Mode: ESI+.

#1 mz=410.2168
347.185:100[C20H27O5+ (CH5NO2 lost)] 361.164:73 333.170:61[C19H25O5+ (C2H7NO2 lost)] 315.159:49 287.164:47[C18H23O3+] 393.191:44[C21H29O7+ (NH3 lost)] 301.143:43 283.133:38[C18H19O3+] 343.153:33 255.139:32 241.123:29 375.176:28 273.149:28[C17H21O3+] 319.154:28
Call: Ion C21H32NO7+, likely [M+NH4]+ of C21H28O7; structure open. Confidence 0.91. Observed at 574 s.

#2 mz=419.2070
419.209:100[C23H31O7+ precursor] 327.159:50[C20H23O4+ (C3H8O3 lost)] 281.154:43[C19H21O2+] 267.139:36[C18H19O2+] 341.175:35[C21H25O4+ (C2H6O3 lost)] 107.086:34[C8H11+] 171.117:34[C13H15+] 387.180:33[C22H27O6+ (CH4O lost)] 309.149:32[C20H21O3+] 299.164:32[C19H23O3+] 157.101:32[C12H13+] 285.149:29[C18H21O3+] 359.187:29[C21H27O5+ (C2H4O2 lost)] 123.081:28[C8H11O+]
Call: Composition C23H31O7+; not identified further. Confidence 1.00. Observed at 579 s.

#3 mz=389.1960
389.195:100[C22H29O6+ precursor] 311.165:34[C20H23O3+ (C2H6O3 lost)] 357.170:34[C21H25O5+ (CH4O lost)] 329.176:32[C20H25O4+ (C2H4O2 lost)] 297.149:30[C19H21O3+ (C3H8O3 lost)] 237.128:25[C17H17O+] 251.143:24[C18H19O+] 279.139:24[C19H19O2+] 269.154:23[C18H21O2+] 241.123:23[C16H17O2+] 283.169:22[C19H23O2+] 315.160:22[C19H23O4+ (C3H6O2 lost)] 255.139:21[C17H19O2+] 173.096:21[C12H13O+]
Call: Composition C22H29O6+; not identified further. Confidence 1.00. Observed at 582 s.

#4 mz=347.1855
347.186:100[C20H27O5+ precursor] 287.165:86[C18H23O3+ (C2H4O2 lost)] 315.160:83[C19H23O4+ (CH4O lost)] 227.143:70 255.139:70[C17H19O2+ (C3H8O3 lost)] 269.154:64[C18H21O2+ (C2H6O3 lost)] 245.117:53 213.127:53[C15H17O+] 171.117:49[C13H15+] 287.129:46[C17H19O4+ (C3H8O lost)] 227.106:46[C15H15O2+] 241.159:43[C17H21O+] 157.101:40[C12H13+] 273.149:40[C17H21O3+ (C3H6O2 lost)]
Call: Composition C20H27O5+; not identified further. Confidence 1.00. Observed at 583 s.

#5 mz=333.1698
333.169:100[C19H25O5+ precursor] 273.149:99[C17H21O3+ (C2H4O2 lost)] 213.127:90[C15H17O+] 315.196:85 241.123:83[C16H17O2+ (C3H8O3 lost)] 171.117:75[C13H15+] 255.138:72[C17H19O2+ (C2H6O3 lost)] 301.143:72[C18H21O4+ (CH4O lost)] 185.133:59[C14H17+] 157.101:57[C12H13+] 133.101:56[C10H13+] 287.201:52 199.112:51[C14H15O+] 119.086:50[C9H11+]
Call: Composition C19H25O5+; not identified further. Confidence 1.00. Observed at 585 s.

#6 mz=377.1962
345.170:100[C20H25O5+ (CH4O lost)] 285.149:94[C18H21O3+ (C3H8O3 lost)] 317.176:93[C19H25O4+ (C2H4O2 lost)] 239.143:86[C17H19O+] 299.165:85[C19H23O3+ (C2H6O3 lost)] 377.199:83[C21H29O6+ precursor] 327.159:80[C20H23O4+ (CH6O2 lost)] 267.138:73[C18H19O2+] 225.127:71[C16H17O+] 257.154:67[C17H21O2+] 197.133:67[C15H17+] 211.148:60 171.117:58[C13H15+] 211.112:55[C15H15O+]
Call: Composition C21H29O6+; not identified further. Confidence 1.00. Observed at 585 s.

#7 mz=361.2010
361.201:100[C21H29O5+ precursor] 329.175:87[C20H25O4+ (CH4O lost)] 301.180:69[C19H25O3+ (C2H4O2 lost)] 241.122:60 269.154:55[C18H21O2+ (C3H8O3 lost)] 283.169:53[C19H23O2+ (C2H6O3 lost)] 301.144:53[C18H21O4+ (C3H8O lost)] 269.117:50 227.107:48[C15H15O2+] 343.191:44[C21H27O4+ (H2O lost)] 287.165:44[C18H23O3+ (C3H6O2 lost)] 171.117:42[C13H15+] 255.138:41 213.128:39[C15H17O+]
Call: Composition C21H29O5+; not identified further. Confidence 0.99. Observed at 586 s.

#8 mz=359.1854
359.185:100[C21H27O5+ precursor] 299.164:59[C19H23O3+ (C2H4O2 lost)] 327.159:54[C20H23O4+ (CH4O lost)] 267.138:49[C18H19O2+ (C3H8O3 lost)] 281.154:42[C19H21O2+ (C2H6O3 lost)] 239.143:42[C17H19O+] 211.112:41[C15H15O+] 225.128:39[C16H17O+] 299.128:35[C18H19O4+ (C3H8O lost)] 285.148:31 239.106:30 341.174:29 253.122:26 183.117:26[C14H15+]
Call: Composition C21H27O5+; not identified further. Confidence 1.00. Observed at 587 s.

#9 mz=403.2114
403.212:100[C23H31O6+ precursor] 311.165:45[C20H23O3+ (C3H8O3 lost)] 119.086:45[C9H11+] 283.169:43[C19H23O2+] 325.180:42[C21H25O3+ (C2H6O3 lost)] 371.186:42[C22H27O5+ (CH4O lost)] 133.101:40[C10H13+] 173.096:39[C12H13O+] 353.176:39[C22H25O4+ (CH6O2 lost)] 293.154:37[C20H21O2+] 343.156:36[C20H23O5+ (C3H8O lost)] 283.133:36[C18H19O3+] 209.133:35[C16H17+] 265.160:35[C19H21O+]
Call: Composition C23H31O6+; not identified further. Confidence 1.00. Observed at 587 s.

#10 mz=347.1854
347.186:100[C20H27O5+ precursor] 287.165:94[C18H23O3+ (C2H4O2 lost)] 315.160:94[C19H23O4+ (CH4O lost)] 255.138:79[C17H19O2+ (C3H8O3 lost)] 227.142:65 273.149:61[C17H21O3+ (C3H6O2 lost)] 269.154:61[C18H21O2+ (C2H6O3 lost)] 213.127:60[C15H17O+] 227.107:59[C15H15O2+] 287.128:56[C17H19O4+ (C3H8O lost)] 171.117:53[C13H15+] 199.112:49[C14H15O+] 241.123:49[C16H17O2+] 329.175:48[C20H25O4+ (H2O lost)]
Call: Composition C20H27O5+; not identified further. Confidence 1.00. Observed at 589 s.

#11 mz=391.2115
149.023:100[C8H5O3+] 359.185:22[C21H27O5+ (CH4O lost)] 299.164:17[C19H23O3+ (C3H8O3 lost)] 281.154:12[C19H21O2+] 341.175:11[C21H25O4+ (CH6O2 lost)] 313.180:11[C20H25O3+ (C2H6O3 lost)] 239.143:10 327.159:9[C20H23O4+ (C2H8O2 lost)] 253.159:9[C18H21O+] 171.117:9[C13H15+] 331.154:9 211.112:9[C15H15O+] 257.153:8 157.101:8[C12H13+]
Call: Composition C22H31O6+; not identified further. Confidence 1.00. Observed at 589 s.

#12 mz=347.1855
347.185:100[C20H27O5+ precursor] 287.165:90[C18H23O3+ (C2H4O2 lost)] 315.159:70[C19H23O4+ (CH4O lost)] 269.154:63[C18H21O2+ (C2H6O3 lost)] 227.143:61[C16H19O+] 255.138:57[C17H19O2+ (C3H8O3 lost)] 213.127:47[C15H17O+] 199.112:46[C14H15O+] 157.101:46[C12H13+] 171.117:44[C13H15+] 329.212:43 185.133:43[C14H17+] 159.117:37[C12H15+] 241.159:37[C17H21O+]
Call: Composition C20H27O5+; not identified further. May be an in-source fragment. Confidence 1.00. Observed at 595 s.

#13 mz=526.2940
385.274:100 91.055:32[C7H7+] 93.070:31[C7H9+] 79.055:29[C6H7+] 105.070:26[C8H9+] 131.086:26[C10H11+] 81.071:22[C6H9+] 95.086:22[C7H11+] 107.086:21[C8H11+] 119.086:21[C9H11+] 98.985:17[H4O4P+] 133.101:17[C10H13+] 145.101:16[C11H13+] 354.279:16
Call: Fragments are those of a lysophosphatidylethanolamine. Mass fits LPE 22:6, C27H44NO7P, as [M+H]+. Double-bond position and branching are not determined. Observed at 598 s.

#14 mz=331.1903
331.191:100[C20H27O4+ precursor] 271.170:52[C18H23O2+ (C2H4O2 lost)] 285.185:48[C19H25O2+ (CH2O2 lost)] 211.148:45 271.133:45[C17H19O3+ (C3H8O lost)] 211.112:45[C15H15O+] 225.164:41[C17H21+] 257.154:41[C17H21O2+ (C3H6O2 lost)] 253.159:40[C18H21O+ (C2H6O3 lost)] 313.180:38[C20H25O3+ (H2O lost)] 299.165:34[C19H23O3+ (CH4O lost)] 239.143:34[C17H19O+ (C3H8O3 lost)] 299.128:32 197.133:32[C15H17+]
Call: Composition C20H27O4+; not identified further. Confidence 1.00. Observed at 599 s.

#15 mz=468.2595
104.107:100 419.208:67[C23H31O7+ (CH7NO lost)] 359.185:42[C21H27O5+] 341.175:40[C21H25O4+] 387.179:35 327.160:33 133.102:32[C10H13+] 119.086:32[C9H11+] 299.164:31 401.195:30 327.280:29 373.200:29 267.140:28 239.143:27[C17H19O+]
Call: Composition C24H38NO8+; not identified further. Confidence 1.00. Observed at 600 s.

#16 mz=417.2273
107.086:100[C8H11+] 133.101:100[C10H13+] 325.180:96[C21H25O3+ (C3H8O3 lost)] 95.086:95[C7H11+] 385.206:91 145.101:85[C11H13+] 119.086:84[C9H11+] 237.128:81[C17H17O+] 171.117:79[C13H15+] 209.133:79[C16H17+] 367.190:76[C23H27O4+ (CH6O2 lost)] 297.148:76 93.070:75[C7H9+] 283.133:75[C18H19O3+]
Call: Composition C24H33O6+; not identified further. Confidence 1.00. Observed at 601 s.

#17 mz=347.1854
347.185:100[C20H27O5+ precursor] 315.160:86[C19H23O4+ (CH4O lost)] 287.165:84[C18H23O3+ (C2H4O2 lost)] 269.154:80[C18H21O2+ (C2H6O3 lost)] 255.138:75[C17H19O2+ (C3H8O3 lost)] 227.143:63 213.128:56[C15H17O+] 81.071:55[C6H9+] 329.212:54 157.101:53[C12H13+] 209.133:49[C16H17+] 107.086:48[C8H11+] 273.149:46[C17H21O3+ (C3H6O2 lost)] 227.107:45[C15H15O2+]
Call: Composition C20H27O5+; not identified further. Confidence 1.00. Observed at 601 s.

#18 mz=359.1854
359.185:100[C21H27O5+ precursor] 299.164:89[C19H23O3+ (C2H4O2 lost)] 327.159:73[C20H23O4+ (CH4O lost)] 310.174:70 267.138:62[C18H19O2+ (C3H8O3 lost)] 239.143:56[C17H19O+] 225.127:50 285.149:43[C18H21O3+ (C3H6O2 lost)] 341.212:40 281.154:40[C19H21O2+ (C2H6O3 lost)] 211.112:38[C15H15O+] 173.096:37[C12H13O+] 197.133:34[C15H17+] 171.117:34[C13H15+]
Call: Composition C21H27O5+; not identified further. Confidence 1.00. Observed at 602 s.

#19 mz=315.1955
315.196:100[C20H27O3+ precursor] 255.138:36[C17H19O2+ (C3H8O lost)] 109.102:34[C8H13+] 185.096:26[C13H13O+] 297.185:25[C20H25O2+ (H2O lost)] 241.123:20[C16H17O2+ (C4H10O lost)] 223.112:19 283.133:19 107.086:19[C8H11+] 195.117:19[C15H15+] 255.174:18[C18H23O+ (C2H4O2 lost)] 209.133:18[C16H17+] 269.190:18[C19H25O+ (CH2O2 lost)] 157.101:17[C12H13+]
Call: Composition C20H27O3+; not identified further. Confidence 1.00. Observed at 604 s.

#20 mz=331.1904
271.169:100[C18H23O2+ (C2H4O2 lost)] 331.191:74[C20H27O4+ precursor] 299.164:28[C19H23O3+ (CH4O lost)] 271.133:27[C17H19O3+ (C3H8O lost)] 211.148:24[C16H19+] 215.107:23[C14H15O2+] 253.159:23[C18H21O+ (C2H6O3 lost)] 211.112:23[C15H15O+] 313.180:18[C20H25O3+ (H2O lost)] 257.154:17[C17H21O2+ (C3H6O2 lost)] 197.133:16[C15H17+] 119.086:15[C9H11+] 285.185:15[C19H25O2+ (CH2O2 lost)] 225.164:15[C17H21+]
Call: Composition C20H27O4+; not identified further. Confidence 1.00. Observed at 605 s.

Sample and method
Source given for the study: environmental samples
Mass spectrometer: Q Exactive
Preparation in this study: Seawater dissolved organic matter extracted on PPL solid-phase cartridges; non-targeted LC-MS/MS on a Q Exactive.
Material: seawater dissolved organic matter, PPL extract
Extract: PPL solid-phase extraction
Setting: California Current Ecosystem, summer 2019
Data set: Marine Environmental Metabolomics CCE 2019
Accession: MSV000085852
